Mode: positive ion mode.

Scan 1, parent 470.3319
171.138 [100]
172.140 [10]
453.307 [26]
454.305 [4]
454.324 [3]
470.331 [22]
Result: C22H48NO9+; most likely C22H44O9 as [M+NH4]+. No structure assigned. Retention time: 5.0 min.
Candidates for C22H44O9 [M+NH4]+, with the chance of each: CCCCCCCC(=O)OCCOCCOCCOCCOCCOCCOCCO (0.49) | CCCCC(CC)C(=O)OCCOCCOCCOCCOCCOCCOCCO (0.25) | none of these (0.26)
Peaks: m/z 470.331 C22H48NO9+ (precursor) | m/z 453.307 C22H45O9+ | m/z 171.138 C10H19O2+

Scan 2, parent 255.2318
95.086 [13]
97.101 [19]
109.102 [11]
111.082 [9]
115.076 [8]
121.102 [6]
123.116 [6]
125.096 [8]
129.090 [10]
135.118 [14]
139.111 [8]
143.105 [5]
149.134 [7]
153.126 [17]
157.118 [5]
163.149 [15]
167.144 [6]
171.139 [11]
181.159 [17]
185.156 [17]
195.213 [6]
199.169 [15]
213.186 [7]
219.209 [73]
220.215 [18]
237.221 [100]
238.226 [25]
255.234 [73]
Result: Ion formula C16H31O2+; adduct and structure open. Retention time: 6.1 min.
Peaks: m/z 255.234 C16H31O2+ (precursor) | m/z 237.221 C16H29O+ | m/z 219.209 C16H27+ | m/z 213.186 C13H25O2+ | m/z 199.169 C12H23O2+ | m/z 181.159 C12H21O+ | m/z 171.139 C10H19O2+ | m/z 167.144 C11H19O+ | m/z 153.126 C10H17O+ | m/z 143.105 C8H15O2+ | m/z 139.111 C9H15O+ | m/z 135.118 C10H15+ | m/z 129.090 C7H13O2+ | m/z 125.096 C8H13O+ | m/z 123.116 C9H15+ | m/z 121.102 C9H13+ | m/z 115.076 C6H11O2+ | m/z 109.102 C8H13+ | m/z 97.101 C7H13+ | m/z 95.086 C7H11+

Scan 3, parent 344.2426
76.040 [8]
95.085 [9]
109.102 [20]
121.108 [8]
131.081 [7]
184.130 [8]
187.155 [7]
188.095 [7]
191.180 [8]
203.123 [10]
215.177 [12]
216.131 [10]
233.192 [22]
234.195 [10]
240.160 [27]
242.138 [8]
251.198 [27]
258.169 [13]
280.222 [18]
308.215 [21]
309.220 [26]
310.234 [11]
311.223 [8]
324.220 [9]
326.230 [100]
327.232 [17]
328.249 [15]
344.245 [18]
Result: Ion formula C18H34NO5+; adduct and structure open. Retention time: 4.1 min.
Peaks: m/z 344.245 C18H34NO5+ (precursor) | m/z 326.230 C18H32NO4+ | m/z 258.169 C13H24NO4+ | m/z 251.198 C16H27O2+ | m/z 242.138 C12H20NO4+ | m/z 240.160 C13H22NO3+ | m/z 191.180 C14H23+ | m/z 109.102 C8H13+ | m/z 95.085 C7H11+ | m/z 76.040 C2H6NO2+

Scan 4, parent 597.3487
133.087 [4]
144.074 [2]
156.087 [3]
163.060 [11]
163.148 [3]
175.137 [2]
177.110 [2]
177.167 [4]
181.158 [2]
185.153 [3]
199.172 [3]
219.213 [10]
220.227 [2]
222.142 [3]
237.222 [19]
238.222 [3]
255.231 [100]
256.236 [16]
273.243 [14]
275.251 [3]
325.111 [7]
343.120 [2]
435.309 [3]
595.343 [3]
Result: C28H53O13+; most likely C28H52O13 as [M+H]+. No structure assigned. Retention time: 4.5 min.
Peaks: m/z 325.111 C12H21O10+ | m/z 273.243 C16H33O3+ | m/z 255.231 C16H31O2+ | m/z 237.222 C16H29O+ | m/z 163.060 C6H11O5+

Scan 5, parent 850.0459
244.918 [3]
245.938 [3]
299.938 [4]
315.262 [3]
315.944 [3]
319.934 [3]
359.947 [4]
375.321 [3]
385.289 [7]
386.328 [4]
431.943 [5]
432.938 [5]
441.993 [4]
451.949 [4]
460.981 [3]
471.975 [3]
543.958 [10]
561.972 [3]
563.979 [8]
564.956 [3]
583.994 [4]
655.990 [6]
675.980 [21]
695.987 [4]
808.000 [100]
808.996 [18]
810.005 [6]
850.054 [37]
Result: No confident match or formula. Retention time: 6.0 min.

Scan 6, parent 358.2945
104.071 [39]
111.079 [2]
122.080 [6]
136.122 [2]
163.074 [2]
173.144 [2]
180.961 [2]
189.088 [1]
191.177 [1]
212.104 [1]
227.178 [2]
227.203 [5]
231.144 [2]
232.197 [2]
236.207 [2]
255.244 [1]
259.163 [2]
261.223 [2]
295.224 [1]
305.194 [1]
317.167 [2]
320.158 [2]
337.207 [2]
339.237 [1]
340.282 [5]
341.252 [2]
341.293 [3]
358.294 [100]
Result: Ion formula C20H40NO4+; adduct and structure open. Retention time: 5.6 min.
Peaks: m/z 358.294 C20H40NO4+ (precursor) | m/z 340.282 C20H38NO3+ | m/z 261.223 C18H29O+ | m/z 227.178 C17H23+ | m/z 122.080 C4H12NO3+ | m/z 111.079 C7H11O+ | m/z 104.071 C4H10NO2+

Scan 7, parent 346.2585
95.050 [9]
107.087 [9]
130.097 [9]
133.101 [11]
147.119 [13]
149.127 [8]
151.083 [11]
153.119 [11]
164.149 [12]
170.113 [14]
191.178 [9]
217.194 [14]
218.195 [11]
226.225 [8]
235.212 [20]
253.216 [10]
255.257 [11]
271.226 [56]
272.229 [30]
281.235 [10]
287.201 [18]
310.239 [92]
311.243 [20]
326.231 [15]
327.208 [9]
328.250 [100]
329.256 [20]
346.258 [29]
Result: Ion formula C18H36NO5+; adduct and structure open. Retention time: 4.4 min.
Candidates for C18H35NO5 [M+H]+, with the chance of each: Broussonetine C, O=C(CCCO)CCCCCCCCCC1NC(CO)C(O)C1O (0.18) | Broussonetine D, O=C(CCCCO)CCCCCCCCC1NC(CO)C(O)C1O (0.14) | none of these (0.68)
Peaks: m/z 346.258 C18H36NO5+ (precursor) | m/z 328.250 C18H34NO4+ | m/z 310.239 C18H32NO3+ | m/z 271.226 C16H31O3+ | m/z 253.216 C16H29O2+ | m/z 217.194 C16H25+ | m/z 133.101 C10H13+

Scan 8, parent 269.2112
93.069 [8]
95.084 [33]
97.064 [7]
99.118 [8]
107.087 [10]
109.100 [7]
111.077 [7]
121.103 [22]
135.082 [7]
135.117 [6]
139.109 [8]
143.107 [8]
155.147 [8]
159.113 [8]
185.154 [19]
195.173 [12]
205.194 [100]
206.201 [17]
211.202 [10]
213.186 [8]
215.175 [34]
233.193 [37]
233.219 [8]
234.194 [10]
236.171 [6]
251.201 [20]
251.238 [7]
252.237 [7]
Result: Ion formula C16H29O3+; adduct and structure open. Retention time: 6.0 min.
Peaks: m/z 251.201 C16H27O2+ | m/z 205.194 C15H25+ | m/z 195.173 C13H23O+ | m/z 185.154 C11H21O2+ | m/z 143.107 C8H15O2+ | m/z 135.117 C10H15+ | m/z 109.100 C8H13+ | m/z 107.087 C8H11+ | m/z 99.118 C7H15+ | m/z 97.064 C6H9O+ | m/z 95.084 C7H11+ | m/z 93.069 C7H9+

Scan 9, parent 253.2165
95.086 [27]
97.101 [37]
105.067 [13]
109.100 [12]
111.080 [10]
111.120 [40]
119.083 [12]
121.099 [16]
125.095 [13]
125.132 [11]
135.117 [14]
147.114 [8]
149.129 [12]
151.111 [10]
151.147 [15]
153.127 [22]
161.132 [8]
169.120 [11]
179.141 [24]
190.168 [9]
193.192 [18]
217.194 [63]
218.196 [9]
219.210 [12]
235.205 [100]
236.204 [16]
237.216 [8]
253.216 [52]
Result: Ion formula C16H29O2+; adduct and structure open. Retention time: 5.8 min.
Peaks: m/z 253.216 C16H29O2+ (precursor) | m/z 235.205 C16H27O+ | m/z 217.194 C16H25+ | m/z 153.127 C10H17O+ | m/z 151.147 C11H19+ | m/z 151.111 C10H15O+ | m/z 135.117 C10H15+ | m/z 125.132 C9H17+ | m/z 125.095 C8H13O+ | m/z 111.080 C7H11O+ | m/z 109.100 C8H13+ | m/z 97.101 C7H13+ | m/z 95.086 C7H11+

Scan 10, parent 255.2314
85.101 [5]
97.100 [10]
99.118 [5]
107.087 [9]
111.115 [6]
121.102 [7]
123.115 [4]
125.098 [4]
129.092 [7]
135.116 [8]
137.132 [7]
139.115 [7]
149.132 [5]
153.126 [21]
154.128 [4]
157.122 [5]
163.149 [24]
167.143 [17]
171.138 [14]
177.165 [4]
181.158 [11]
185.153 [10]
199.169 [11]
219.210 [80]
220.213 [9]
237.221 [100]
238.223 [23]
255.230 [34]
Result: Ion formula C16H31O2+; adduct and structure open. Retention time: 6.0 min.
Peaks: m/z 255.230 C16H31O2+ (precursor) | m/z 237.221 C16H29O+ | m/z 219.210 C16H27+ | m/z 199.169 C12H23O2+ | m/z 185.153 C11H21O2+ | m/z 181.158 C12H21O+ | m/z 171.138 C10H19O2+ | m/z 167.143 C11H19O+ | m/z 157.122 C9H17O2+ | m/z 153.126 C10H17O+ | m/z 137.132 C10H17+ | m/z 135.116 C10H15+ | m/z 129.092 C7H13O2+ | m/z 121.102 C9H13+ | m/z 111.115 C8H15+ | m/z 99.118 C7H15+ | m/z 97.100 C7H13+ | m/z 85.101 C6H13+

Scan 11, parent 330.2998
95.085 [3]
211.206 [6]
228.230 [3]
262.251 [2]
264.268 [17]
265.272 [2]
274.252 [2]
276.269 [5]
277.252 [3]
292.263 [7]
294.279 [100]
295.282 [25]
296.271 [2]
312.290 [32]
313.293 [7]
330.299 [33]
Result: Ion formula C19H40NO3+; adduct and structure open. Retention time: 5.2 min.
Peaks: m/z 330.299 C19H40NO3+ (precursor) | m/z 312.290 C19H38NO2+ | m/z 294.279 C19H36NO+ | m/z 276.269 C19H34N+ | m/z 264.268 C18H34N+ | m/z 211.206 C14H27O+

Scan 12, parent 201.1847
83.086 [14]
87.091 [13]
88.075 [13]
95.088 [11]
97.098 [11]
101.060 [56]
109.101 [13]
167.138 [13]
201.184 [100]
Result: Ion formula C12H25O2+; adduct and structure open. Retention time: 6.1 min.
Candidates for C12H24O2 [M+H]+, with the chance of each: 2-ethyl-2-[(2S,3S)-3-methylhexan-2-yl]-1,3-dioxolane, CCCC(C)C(C)C1(CC)OCCO1 (0.20) | 2,8-dimethyldecanoic acid, CCC(C)CCCCCC(C)C(=O)O (0.04) | none of these (0.76)
Peaks: m/z 201.184 C12H25O2+ (precursor) | m/z 109.101 C8H13+ | m/z 101.060 C5H9O2+ | m/z 83.086 C6H11+

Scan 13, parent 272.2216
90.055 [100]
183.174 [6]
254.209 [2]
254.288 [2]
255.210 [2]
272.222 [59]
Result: Ion formula C15H30NO3+; adduct and structure open. Class: Carboxylic acids and derivatives. Retention time: 5.7 min.
Peaks: m/z 272.222 C15H30NO3+ (precursor) | m/z 183.174 C12H23O+ | m/z 90.055 C3H8NO2+

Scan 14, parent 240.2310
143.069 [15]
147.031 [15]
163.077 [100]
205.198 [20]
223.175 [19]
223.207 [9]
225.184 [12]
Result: Not annotated. Retention time: 3.9 min.

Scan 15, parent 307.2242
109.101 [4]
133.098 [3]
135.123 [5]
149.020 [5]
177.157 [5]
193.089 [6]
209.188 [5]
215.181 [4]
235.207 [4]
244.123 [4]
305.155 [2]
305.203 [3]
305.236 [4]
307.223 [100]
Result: Not annotated. Retention time: 6.2 min.

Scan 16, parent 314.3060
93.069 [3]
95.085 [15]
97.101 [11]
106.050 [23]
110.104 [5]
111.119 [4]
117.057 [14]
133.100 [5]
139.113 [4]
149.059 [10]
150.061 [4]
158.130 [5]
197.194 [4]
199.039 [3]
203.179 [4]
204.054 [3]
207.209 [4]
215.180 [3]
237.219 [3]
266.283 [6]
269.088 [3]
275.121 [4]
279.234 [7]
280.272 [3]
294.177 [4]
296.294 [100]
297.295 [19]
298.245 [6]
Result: C19H40NO2+; most likely C19H39NO2 as [M+H]+. No structure assigned. Retention time: 5.8 min.
Peaks: m/z 296.294 C19H38NO+ | m/z 266.283 C18H36N+ | m/z 133.100 C10H13+ | m/z 97.101 C7H13+ | m/z 95.085 C7H11+

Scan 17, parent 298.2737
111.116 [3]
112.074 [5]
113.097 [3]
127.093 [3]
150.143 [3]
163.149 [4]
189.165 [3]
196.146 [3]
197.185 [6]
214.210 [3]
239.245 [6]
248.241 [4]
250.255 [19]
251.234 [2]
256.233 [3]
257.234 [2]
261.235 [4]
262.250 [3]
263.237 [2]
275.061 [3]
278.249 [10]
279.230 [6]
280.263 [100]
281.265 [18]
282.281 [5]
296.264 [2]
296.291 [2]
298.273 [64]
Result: C18H36NO2+; most likely C18H35NO2 as [M+H]+. No structure assigned. Retention time: 4.9 min.
Peaks: m/z 298.273 C18H36NO2+ (precursor) | m/z 280.263 C18H34NO+

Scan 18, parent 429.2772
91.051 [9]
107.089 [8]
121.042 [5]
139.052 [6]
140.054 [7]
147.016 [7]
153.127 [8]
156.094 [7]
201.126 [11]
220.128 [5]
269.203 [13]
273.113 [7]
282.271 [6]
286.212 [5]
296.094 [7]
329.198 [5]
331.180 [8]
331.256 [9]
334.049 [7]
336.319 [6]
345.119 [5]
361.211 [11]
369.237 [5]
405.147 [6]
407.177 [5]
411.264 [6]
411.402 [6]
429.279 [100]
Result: Unassigned. Retention time: 5.5 min.

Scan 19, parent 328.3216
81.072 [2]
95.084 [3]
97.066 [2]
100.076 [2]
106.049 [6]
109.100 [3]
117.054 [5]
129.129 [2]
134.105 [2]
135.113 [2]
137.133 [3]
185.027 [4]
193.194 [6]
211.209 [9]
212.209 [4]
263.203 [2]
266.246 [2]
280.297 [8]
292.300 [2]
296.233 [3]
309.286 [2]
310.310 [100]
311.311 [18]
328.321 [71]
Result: Ion formula C20H42NO2+; adduct and structure open. Retention time: 6.2 min.
Peaks: m/z 328.321 C20H42NO2+ (precursor) | m/z 310.310 C20H40NO+ | m/z 280.297 C19H38N+

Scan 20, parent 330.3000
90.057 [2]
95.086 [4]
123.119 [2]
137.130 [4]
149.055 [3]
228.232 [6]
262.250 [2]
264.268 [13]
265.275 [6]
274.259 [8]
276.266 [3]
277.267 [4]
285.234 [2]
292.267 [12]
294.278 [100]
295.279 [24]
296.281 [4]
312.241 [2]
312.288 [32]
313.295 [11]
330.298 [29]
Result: C19H40NO3+; most likely C19H39NO3 as [M+H]+. No structure assigned. Retention time: 5.1 min.
Peaks: m/z 330.298 C19H40NO3+ (precursor) | m/z 312.288 C19H38NO2+ | m/z 294.278 C19H36NO+ | m/z 264.268 C18H34N+ | m/z 228.232 C14H30NO+ | m/z 95.086 C7H11+

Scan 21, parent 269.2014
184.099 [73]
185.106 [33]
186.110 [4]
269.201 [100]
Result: 6PPD, CC(C)CC(C)Nc1ccc(Nc2ccccc2)cc1; C18H24N2, [M+H]+. No standard was run. Class: Organonitrogen compounds. Retention time: 4.3 min.
Candidates for C18H24N2 [M+H]+, with the chance of each: 6PPD, CC(C)CC(C)Nc1ccc(Nc2ccccc2)cc1 (0.96) | none of these (0.04)
Peaks: m/z 269.201 C18H25N2+ (precursor) | m/z 185.106 C12H13N2+

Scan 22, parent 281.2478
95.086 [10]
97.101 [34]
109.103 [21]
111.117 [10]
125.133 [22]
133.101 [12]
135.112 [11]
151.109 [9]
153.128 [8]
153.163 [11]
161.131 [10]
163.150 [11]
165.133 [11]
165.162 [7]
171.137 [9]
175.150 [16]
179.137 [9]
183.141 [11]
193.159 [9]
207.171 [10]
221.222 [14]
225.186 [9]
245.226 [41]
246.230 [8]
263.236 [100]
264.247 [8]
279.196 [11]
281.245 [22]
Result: Ion formula C18H33O2+; adduct and structure open. Retention time: 6.3 min.
Peaks: m/z 281.245 C18H33O2+ (precursor) | m/z 263.236 C18H31O+ | m/z 245.226 C18H29+ | m/z 225.186 C14H25O2+ | m/z 193.159 C13H21O+ | m/z 171.137 C10H19O2+ | m/z 165.162 C12H21+ | m/z 153.163 C11H21+ | m/z 153.128 C10H17O+ | m/z 133.101 C10H13+ | m/z 125.133 C9H17+ | m/z 111.117 C8H15+ | m/z 97.101 C7H13+ | m/z 95.086 C7H11+

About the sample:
Organism: Homo sapiens
Acquired on: maXis
Preparation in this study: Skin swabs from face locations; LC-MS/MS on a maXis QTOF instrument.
Material: facial skin swab
Time: day 14, 88 hours after use
Treatment: Colgate facial cleanser
Study: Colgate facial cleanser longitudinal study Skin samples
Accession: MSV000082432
